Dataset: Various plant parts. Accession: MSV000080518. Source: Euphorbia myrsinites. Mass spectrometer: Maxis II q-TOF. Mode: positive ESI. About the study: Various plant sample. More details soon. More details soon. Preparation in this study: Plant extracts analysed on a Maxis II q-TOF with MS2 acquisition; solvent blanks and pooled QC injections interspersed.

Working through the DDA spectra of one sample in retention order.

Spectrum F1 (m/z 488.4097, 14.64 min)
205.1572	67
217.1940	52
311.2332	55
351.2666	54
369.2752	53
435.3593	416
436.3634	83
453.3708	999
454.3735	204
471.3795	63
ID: Ion C31H54NO3+, likely [M+NH4]+ of C31H50O3; structure open.
Annotated peaks: m/z 471.3795 C31H51O3+ (loss of NH3); m/z 453.3708 C31H49O2+ (loss of H2O + NH3); m/z 435.3593 C31H47O+ (loss of 2 H2O + NH3); m/z 217.1940 C16H25+; m/z 205.1572 C14H21O+

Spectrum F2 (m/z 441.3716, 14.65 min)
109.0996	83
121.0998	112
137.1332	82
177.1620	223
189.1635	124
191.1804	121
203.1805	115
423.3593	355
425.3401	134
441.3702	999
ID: Composition C30H49O2+; not identified further.
Annotated peaks: m/z 441.3702 C30H49O2+ (precursor); m/z 425.3401 C29H45O2+ (loss of CH4); m/z 423.3593 C30H47O+ (loss of H2O); m/z 189.1635 C14H21+; m/z 177.1620 C13H21+

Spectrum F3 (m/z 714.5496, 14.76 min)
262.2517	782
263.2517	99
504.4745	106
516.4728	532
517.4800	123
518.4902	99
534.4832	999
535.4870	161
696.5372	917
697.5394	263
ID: Ion C40H76NO9+, likely [M+H]+ of C40H75NO9; structure open. Class: Sphingolipids.
Annotated peaks: m/z 696.5372 C40H74NO8+ (loss of H2O); m/z 534.4832 C34H64NO3+; m/z 518.4902 C34H64NO2+; m/z 517.4800 C31H65O5+; m/z 504.4745 C33H62NO2+; m/z 262.2517 C18H32N+

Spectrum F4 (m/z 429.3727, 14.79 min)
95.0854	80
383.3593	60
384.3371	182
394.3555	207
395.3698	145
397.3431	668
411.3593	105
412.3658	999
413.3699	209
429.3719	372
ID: Composition C29H49O2+; not identified further. Class: Steroids and steroid derivatives.
Annotated peaks: m/z 429.3719 C29H49O2+ (precursor); m/z 412.3658 C29H48O+•; m/z 411.3593 C29H47O+ (loss of H2O); m/z 397.3431 C28H45O+ (loss of CH4O); m/z 394.3555 C29H46+•; m/z 384.3371 C27H44O+•; m/z 95.0854 C7H11+

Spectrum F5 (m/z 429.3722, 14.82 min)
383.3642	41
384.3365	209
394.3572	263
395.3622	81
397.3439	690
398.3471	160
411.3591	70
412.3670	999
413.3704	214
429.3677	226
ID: Composition C29H49O2+; not identified further. Class: Steroids and steroid derivatives.
Annotated peaks: m/z 429.3677 C29H49O2+ (precursor); m/z 412.3670 C29H48O+•; m/z 411.3591 C29H47O+ (loss of H2O); m/z 397.3439 C28H45O+ (loss of CH4O); m/z 394.3572 C29H46+•; m/z 384.3365 C27H44O+•; m/z 383.3642 C28H47+ (loss of CH2O2)

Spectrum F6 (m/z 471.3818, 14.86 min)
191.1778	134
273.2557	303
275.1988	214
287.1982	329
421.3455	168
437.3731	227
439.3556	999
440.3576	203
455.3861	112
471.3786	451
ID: Composition C31H51O3+; not identified further.
Annotated peaks: m/z 471.3786 C31H51O3+ (precursor); m/z 439.3556 C30H47O2+ (loss of CH4O); m/z 421.3455 C30H45O+ (loss of CH6O2); m/z 287.1982 C19H27O2+; m/z 275.1988 C18H27O2+; m/z 273.2557 C20H33+; m/z 191.1778 C14H23+

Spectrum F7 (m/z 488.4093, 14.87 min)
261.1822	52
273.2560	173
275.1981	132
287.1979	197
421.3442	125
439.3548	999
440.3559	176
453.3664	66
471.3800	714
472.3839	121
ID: Ion C31H54NO3+, likely [M+NH4]+ of C31H50O3; structure open.
Annotated peaks: m/z 471.3800 C31H51O3+ (loss of NH3); m/z 439.3548 C30H47O2+ (loss of CH7NO); m/z 421.3442 C30H45O+ (loss of CH9NO2); m/z 287.1979 C19H27O2+; m/z 275.1981 C18H27O2+; m/z 273.2560 C20H33+; m/z 261.1822 C17H25O2+

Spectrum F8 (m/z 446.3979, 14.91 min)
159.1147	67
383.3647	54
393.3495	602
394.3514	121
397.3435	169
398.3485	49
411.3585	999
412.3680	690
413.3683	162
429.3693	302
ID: Composition C29H52NO2+; not identified further.
Annotated peaks: m/z 429.3693 C29H49O2+ (loss of NH3); m/z 412.3680 C29H48O+•; m/z 411.3585 C29H47O+ (loss of H2O + NH3); m/z 397.3435 C28H45O+ (loss of CH7NO); m/z 393.3495 C29H45+ (loss of 2 H2O + NH3); m/z 383.3647 C28H47+ (loss of CH5NO2)

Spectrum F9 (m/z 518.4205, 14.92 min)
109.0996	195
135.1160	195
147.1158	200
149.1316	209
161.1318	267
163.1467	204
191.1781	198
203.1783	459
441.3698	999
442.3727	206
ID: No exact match. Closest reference: a known compound, CC(=O)OC1CC(=O)C2(C)C(CCC3(C)C2CCC2C4(C)CCC(C(C)C)=C4CCC23C)C1(C)C ([M+NH4]+ 500.4098), shifted by +18.0106 (+H2O). Ion formula C32H56NO4+. The scaffold is a hypothesis.
Annotated peaks: m/z 441.3698 C30H49O2+ (loss of C2H7NO2); m/z 203.1783 C15H23+; m/z 191.1781 C14H23+; m/z 163.1467 C12H19+; m/z 147.1158 C11H15+; m/z 135.1160 C10H15+

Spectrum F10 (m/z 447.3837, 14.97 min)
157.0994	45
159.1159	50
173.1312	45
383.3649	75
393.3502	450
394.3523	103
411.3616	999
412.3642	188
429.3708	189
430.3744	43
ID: Level 3: related to the [M+H]+ ion of cholestan-6-oxo-3,5-diol (LMST01010126), CC(C)CCCC(C)C1CCC2C3CC(=O)C4(O)CC(O)CCC4(C)C3CCC12C, with +C2H4 (+28.0313 Da). Formula C29H50O3, [M+H]+. The link is tentative.
Annotated peaks: m/z 429.3708 C29H49O2+ (loss of H2O); m/z 411.3616 C29H47O+ (loss of 2 H2O); m/z 393.3502 C29H45+ (loss of 3 H2O); m/z 383.3649 C28H47+ (loss of CH2O2 + H2O); m/z 173.1312 C13H17+; m/z 159.1159 C12H15+

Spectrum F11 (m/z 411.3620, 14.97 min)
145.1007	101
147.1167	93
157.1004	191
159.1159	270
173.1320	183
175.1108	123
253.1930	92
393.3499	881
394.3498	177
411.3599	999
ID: Composition C29H47O+; not identified further. Class: Steroids and steroid derivatives.
Annotated peaks: m/z 411.3599 C29H47O+ (precursor); m/z 393.3499 C29H45+ (loss of H2O); m/z 253.1930 C19H25+; m/z 175.1108 C12H15O+; m/z 173.1320 C13H17+; m/z 159.1159 C12H15+; m/z 157.1004 C12H13+; m/z 147.1167 C11H15+; m/z 145.1007 C11H13+

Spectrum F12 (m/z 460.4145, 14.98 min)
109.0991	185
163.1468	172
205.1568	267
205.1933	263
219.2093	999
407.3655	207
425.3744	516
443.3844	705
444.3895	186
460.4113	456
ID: Composition C30H54NO2+; not identified further.
Annotated peaks: m/z 460.4113 C30H54NO2+ (precursor); m/z 443.3844 C30H51O2+ (loss of NH3); m/z 425.3744 C30H49O+ (loss of H2O + NH3); m/z 407.3655 C30H47+ (loss of 2 H2O + NH3); m/z 219.2093 C16H27+; m/z 205.1933 C15H25+; m/z 205.1568 C14H21O+; m/z 163.1468 C12H19+

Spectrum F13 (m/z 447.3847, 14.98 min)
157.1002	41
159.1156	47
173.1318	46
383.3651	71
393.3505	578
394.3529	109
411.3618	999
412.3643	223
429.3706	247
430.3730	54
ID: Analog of cholestan-6-oxo-3,5-diol (LMST01010126) (CC(C)CCCC(C)C1CCC2C3CC(=O)C4(O)CC(O)CCC4(C)C3CCC12C); mass difference +28.0313, +C2H4. Likely C29H50O3, observed as [M+H]+. The scaffold is a hypothesis.
Annotated peaks: m/z 429.3706 C29H49O2+ (loss of H2O); m/z 411.3618 C29H47O+ (loss of 2 H2O); m/z 393.3505 C29H45+ (loss of 3 H2O); m/z 383.3651 C28H47+ (loss of CH2O2 + H2O); m/z 173.1318 C13H17+; m/z 159.1156 C12H15+; m/z 157.1002 C12H13+

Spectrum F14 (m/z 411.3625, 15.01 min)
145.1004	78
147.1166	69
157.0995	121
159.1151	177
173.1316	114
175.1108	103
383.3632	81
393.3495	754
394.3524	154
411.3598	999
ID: Composition C29H47O+; not identified further. Class: Steroids and steroid derivatives.
Annotated peaks: m/z 411.3598 C29H47O+ (precursor); m/z 393.3495 C29H45+ (loss of H2O); m/z 383.3632 C28H47+ (loss of CO); m/z 175.1108 C12H15O+; m/z 173.1316 C13H17+; m/z 159.1151 C12H15+; m/z 157.0995 C12H13+; m/z 147.1166 C11H15+; m/z 145.1004 C11H13+

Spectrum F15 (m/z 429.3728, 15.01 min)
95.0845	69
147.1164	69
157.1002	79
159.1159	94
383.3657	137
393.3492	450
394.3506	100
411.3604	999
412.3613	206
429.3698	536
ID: Composition C29H49O2+; not identified further.
Annotated peaks: m/z 429.3698 C29H49O2+ (precursor); m/z 411.3604 C29H47O+ (loss of H2O); m/z 393.3492 C29H45+ (loss of 2 H2O); m/z 383.3657 C28H47+ (loss of CH2O2); m/z 159.1159 C12H15+; m/z 157.1002 C12H13+; m/z 147.1164 C11H15+; m/z 95.0845 C7H11+

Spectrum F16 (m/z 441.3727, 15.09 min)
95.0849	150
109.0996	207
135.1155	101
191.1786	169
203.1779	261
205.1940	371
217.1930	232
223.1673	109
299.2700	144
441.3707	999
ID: Composition C30H49O2+; not identified further.
Annotated peaks: m/z 441.3707 C30H49O2+ (precursor); m/z 223.1673 C14H23O2+; m/z 217.1930 C16H25+; m/z 205.1940 C15H25+; m/z 203.1779 C15H23+; m/z 191.1786 C14H23+; m/z 135.1155 C10H15+; m/z 95.0849 C7H11+

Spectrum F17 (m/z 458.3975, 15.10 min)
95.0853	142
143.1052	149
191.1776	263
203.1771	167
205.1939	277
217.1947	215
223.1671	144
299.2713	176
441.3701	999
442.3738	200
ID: Composition C30H52NO2+; not identified further.
Annotated peaks: m/z 441.3701 C30H49O2+ (loss of NH3); m/z 299.2713 C22H35+; m/z 223.1671 C14H23O2+; m/z 217.1947 C16H25+; m/z 205.1939 C15H25+; m/z 191.1776 C14H23+; m/z 143.1052 C8H15O2+; m/z 95.0853 C7H11+

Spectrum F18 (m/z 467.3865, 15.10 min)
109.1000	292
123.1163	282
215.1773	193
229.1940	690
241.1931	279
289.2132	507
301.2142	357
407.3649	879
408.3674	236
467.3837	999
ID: Composition C32H51O2+; not identified further.
Annotated peaks: m/z 467.3837 C32H51O2+ (precursor); m/z 407.3649 C30H47+ (loss of C2H4O2); m/z 301.2142 C20H29O2+; m/z 289.2132 C19H29O2+; m/z 241.1931 C18H25+; m/z 229.1940 C17H25+; m/z 215.1773 C16H23+; m/z 123.1163 C9H15+; m/z 109.1000 C8H13+

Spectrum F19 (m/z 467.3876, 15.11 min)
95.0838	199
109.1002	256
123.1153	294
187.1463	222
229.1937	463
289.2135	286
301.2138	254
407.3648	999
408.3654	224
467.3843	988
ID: Composition C32H51O2+; not identified further.
Annotated peaks: m/z 467.3843 C32H51O2+ (precursor); m/z 407.3648 C30H47+ (loss of C2H4O2); m/z 301.2138 C20H29O2+; m/z 289.2135 C19H29O2+; m/z 229.1937 C17H25+; m/z 187.1463 C14H19+; m/z 123.1153 C9H15+; m/z 109.1002 C8H13+

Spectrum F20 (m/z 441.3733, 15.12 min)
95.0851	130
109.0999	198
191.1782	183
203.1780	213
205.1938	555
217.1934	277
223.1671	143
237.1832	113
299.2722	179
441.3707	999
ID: Composition C30H49O2+; not identified further. Possibly formed in the source.
Annotated peaks: m/z 441.3707 C30H49O2+ (precursor); m/z 299.2722 C22H35+; m/z 237.1832 C15H25O2+; m/z 223.1671 C14H23O2+; m/z 217.1934 C16H25+; m/z 205.1938 C15H25+; m/z 203.1780 C15H23+; m/z 191.1782 C14H23+; m/z 109.0999 C8H13+; m/z 95.0851 C7H11+

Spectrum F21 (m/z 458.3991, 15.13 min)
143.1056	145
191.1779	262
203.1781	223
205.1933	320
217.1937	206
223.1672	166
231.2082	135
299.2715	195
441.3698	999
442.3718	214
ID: Composition C30H52NO2+; not identified further.
Annotated peaks: m/z 441.3698 C30H49O2+ (loss of NH3); m/z 299.2715 C22H35+; m/z 223.1672 C14H23O2+; m/z 217.1937 C16H25+; m/z 205.1933 C15H25+; m/z 203.1781 C15H23+; m/z 191.1779 C14H23+; m/z 143.1056 C8H15O2+

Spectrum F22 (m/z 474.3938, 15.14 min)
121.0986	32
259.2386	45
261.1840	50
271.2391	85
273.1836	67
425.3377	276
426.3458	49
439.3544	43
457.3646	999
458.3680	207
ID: Ion C30H52NO3+, likely [M+NH4]+ of C30H48O3; structure open.
Annotated peaks: m/z 457.3646 C30H49O3+ (loss of NH3); m/z 439.3544 C30H47O2+ (loss of H2O + NH3); m/z 425.3377 C29H45O2+ (loss of CH7NO); m/z 273.1836 C18H25O2+; m/z 271.2391 C20H31+; m/z 261.1840 C17H25O2+

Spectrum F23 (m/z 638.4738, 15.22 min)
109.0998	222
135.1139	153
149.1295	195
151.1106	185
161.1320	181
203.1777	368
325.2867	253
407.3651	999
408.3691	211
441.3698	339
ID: Ion C40H64NO5+, likely [M+NH4]+ of C40H60O5; structure open. Class: Prenol lipids.
Annotated peaks: m/z 441.3698 C30H49O2+; m/z 407.3651 C30H47+; m/z 325.2867 C24H37+; m/z 203.1777 C15H23+; m/z 151.1106 C10H15O+; m/z 109.0998 C8H13+

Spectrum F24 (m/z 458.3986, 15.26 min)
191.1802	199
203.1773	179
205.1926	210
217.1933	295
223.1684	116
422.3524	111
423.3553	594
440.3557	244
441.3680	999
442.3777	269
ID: Composition C30H52NO2+; not identified further.
Annotated peaks: m/z 442.3777 C30H50O2+•; m/z 441.3680 C30H49O2+ (loss of NH3); m/z 422.3524 C30H46O+•; m/z 223.1684 C14H23O2+; m/z 217.1933 C16H25+; m/z 203.1773 C15H23+

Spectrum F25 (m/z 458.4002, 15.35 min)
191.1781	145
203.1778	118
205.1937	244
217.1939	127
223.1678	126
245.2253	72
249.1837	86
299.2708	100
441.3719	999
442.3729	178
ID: Composition C30H52NO2+; not identified further.
Annotated peaks: m/z 441.3719 C30H49O2+ (loss of NH3); m/z 299.2708 C22H35+; m/z 249.1837 C16H25O2+; m/z 245.2253 C18H29+; m/z 223.1678 C14H23O2+; m/z 217.1939 C16H25+; m/z 205.1937 C15H25+; m/z 203.1778 C15H23+; m/z 191.1781 C14H23+

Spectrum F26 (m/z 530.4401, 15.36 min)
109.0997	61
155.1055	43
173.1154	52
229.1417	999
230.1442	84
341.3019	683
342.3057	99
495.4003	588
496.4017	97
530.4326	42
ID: Composition C30H60NO6+; not identified further. Class: Glycerolipids.
Annotated peaks: m/z 495.4003 C30H55O5+ (loss of H2O + NH3); m/z 341.3019 C21H41O3+; m/z 229.1417 C12H21O4+; m/z 173.1154 C9H17O3+; m/z 155.1055 C9H15O2+; m/z 109.0997 C8H13+

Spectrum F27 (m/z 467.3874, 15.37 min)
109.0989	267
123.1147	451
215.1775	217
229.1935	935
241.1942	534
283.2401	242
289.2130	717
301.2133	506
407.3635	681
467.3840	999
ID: Composition C32H51O2+; not identified further.
Annotated peaks: m/z 467.3840 C32H51O2+ (precursor); m/z 407.3635 C30H47+ (loss of C2H4O2); m/z 301.2133 C20H29O2+; m/z 283.2401 C21H31+; m/z 241.1942 C18H25+; m/z 229.1935 C17H25+; m/z 215.1775 C16H23+

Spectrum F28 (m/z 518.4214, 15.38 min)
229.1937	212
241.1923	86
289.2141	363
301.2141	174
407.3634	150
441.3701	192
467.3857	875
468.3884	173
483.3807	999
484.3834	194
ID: Ion C32H56NO4+, likely [M+NH4]+ of C32H52O4; structure open.
Annotated peaks: m/z 483.3807 C32H51O3+ (loss of H2O + NH3); m/z 441.3701 C30H49O2+ (loss of C2H7NO2); m/z 407.3634 C30H47+; m/z 301.2141 C20H29O2+; m/z 289.2141 C19H29O2+; m/z 229.1937 C17H25+

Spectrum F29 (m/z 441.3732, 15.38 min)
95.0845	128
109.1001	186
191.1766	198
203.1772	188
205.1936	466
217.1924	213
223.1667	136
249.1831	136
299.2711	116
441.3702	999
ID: Composition C30H49O2+; not identified further.
Annotated peaks: m/z 441.3702 C30H49O2+ (precursor); m/z 299.2711 C22H35+; m/z 249.1831 C16H25O2+; m/z 205.1936 C15H25+; m/z 109.1001 C8H13+; m/z 95.0845 C7H11+

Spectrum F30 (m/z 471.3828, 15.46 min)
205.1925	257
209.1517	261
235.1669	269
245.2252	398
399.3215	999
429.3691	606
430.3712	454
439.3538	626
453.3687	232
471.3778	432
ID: Tentative composition C31H51O3+. Class: Prenol lipids.
Annotated peaks: m/z 471.3778 C31H51O3+ (precursor); m/z 453.3687 C31H49O2+ (loss of H2O); m/z 439.3538 C30H47O2+ (loss of CH4O); m/z 429.3691 C29H49O2+ (loss of C2H2O); m/z 399.3215 C27H43O2+ (loss of C4H8O); m/z 245.2252 C18H29+; m/z 235.1669 C15H23O2+; m/z 209.1517 C13H21O2+

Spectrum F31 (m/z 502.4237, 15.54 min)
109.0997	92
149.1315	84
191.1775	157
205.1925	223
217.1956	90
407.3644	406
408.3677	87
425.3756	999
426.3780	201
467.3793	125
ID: Ion C32H56NO3+, likely [M+NH4]+ of C32H52O3; structure open.
Annotated peaks: m/z 425.3756 C30H49O+ (loss of C2H7NO2); m/z 407.3644 C30H47+ (loss of C2H9NO3); m/z 191.1775 C14H23+; m/z 109.0997 C8H13+

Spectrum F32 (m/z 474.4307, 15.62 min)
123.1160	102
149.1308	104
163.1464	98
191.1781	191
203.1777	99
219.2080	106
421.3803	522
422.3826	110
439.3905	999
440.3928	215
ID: Ion C31H56NO2+, likely [M+NH4]+ of C31H52O2; structure open.
Annotated peaks: m/z 439.3905 C31H51O+ (loss of H2O + NH3); m/z 421.3803 C31H49+ (loss of 2 H2O + NH3); m/z 203.1777 C15H23+; m/z 191.1781 C14H23+; m/z 163.1464 C12H19+; m/z 123.1160 C9H15+

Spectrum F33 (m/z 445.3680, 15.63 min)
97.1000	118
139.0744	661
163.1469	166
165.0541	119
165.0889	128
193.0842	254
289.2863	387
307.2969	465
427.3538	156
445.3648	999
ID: Composition C29H49O3+; not identified further.
Annotated peaks: m/z 445.3648 C29H49O3+ (precursor); m/z 427.3538 C29H47O2+ (loss of H2O); m/z 307.2969 C21H39O+; m/z 289.2863 C21H37+; m/z 193.0842 C11H13O3+; m/z 165.0541 C9H9O3+; m/z 163.1469 C12H19+; m/z 139.0744 C8H11O2+; m/z 97.1000 C7H13+

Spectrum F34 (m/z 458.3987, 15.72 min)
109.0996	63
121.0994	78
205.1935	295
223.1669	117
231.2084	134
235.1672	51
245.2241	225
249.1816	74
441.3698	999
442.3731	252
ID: Composition C30H52NO2+; not identified further.
Annotated peaks: m/z 441.3698 C30H49O2+ (loss of NH3); m/z 245.2241 C18H29+; m/z 235.1672 C15H23O2+; m/z 231.2084 C17H27+; m/z 223.1669 C14H23O2+; m/z 205.1935 C15H25+

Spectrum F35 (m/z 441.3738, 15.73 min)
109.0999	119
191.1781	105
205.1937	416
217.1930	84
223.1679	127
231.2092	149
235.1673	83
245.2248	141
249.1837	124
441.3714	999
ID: Composition C30H49O2+; not identified further.
Annotated peaks: m/z 441.3714 C30H49O2+ (precursor); m/z 249.1837 C16H25O2+; m/z 245.2248 C18H29+; m/z 235.1673 C15H23O2+; m/z 231.2092 C17H27+; m/z 223.1679 C14H23O2+; m/z 217.1930 C16H25+; m/z 205.1937 C15H25+; m/z 191.1781 C14H23+; m/z 109.0999 C8H13+

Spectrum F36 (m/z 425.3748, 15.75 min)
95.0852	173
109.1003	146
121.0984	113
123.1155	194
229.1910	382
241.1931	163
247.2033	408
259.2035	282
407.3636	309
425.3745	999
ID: Composition C30H49O+; not identified further.
Annotated peaks: m/z 425.3745 C30H49O+ (precursor); m/z 407.3636 C30H47+ (loss of H2O); m/z 259.2035 C18H27O+; m/z 247.2033 C17H27O+; m/z 241.1931 C18H25+; m/z 123.1155 C9H15+; m/z 109.1003 C8H13+; m/z 95.0852 C7H11+

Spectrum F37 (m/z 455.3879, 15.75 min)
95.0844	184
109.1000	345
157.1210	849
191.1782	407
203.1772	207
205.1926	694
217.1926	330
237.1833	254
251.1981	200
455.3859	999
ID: Composition C31H51O2+; not identified further.
Annotated peaks: m/z 455.3859 C31H51O2+ (precursor); m/z 251.1981 C16H27O2+; m/z 237.1833 C15H25O2+; m/z 191.1782 C14H23+; m/z 157.1210 C9H17O2+; m/z 109.1000 C8H13+; m/z 95.0844 C7H11+

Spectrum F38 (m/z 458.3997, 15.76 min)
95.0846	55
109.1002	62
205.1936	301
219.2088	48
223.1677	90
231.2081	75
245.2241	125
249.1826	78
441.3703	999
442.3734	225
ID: Composition C30H52NO2+; not identified further.
Annotated peaks: m/z 441.3703 C30H49O2+ (loss of NH3); m/z 249.1826 C16H25O2+; m/z 245.2241 C18H29+; m/z 223.1677 C14H23O2+; m/z 219.2088 C16H27+; m/z 205.1936 C15H25+; m/z 109.1002 C8H13+; m/z 95.0846 C7H11+
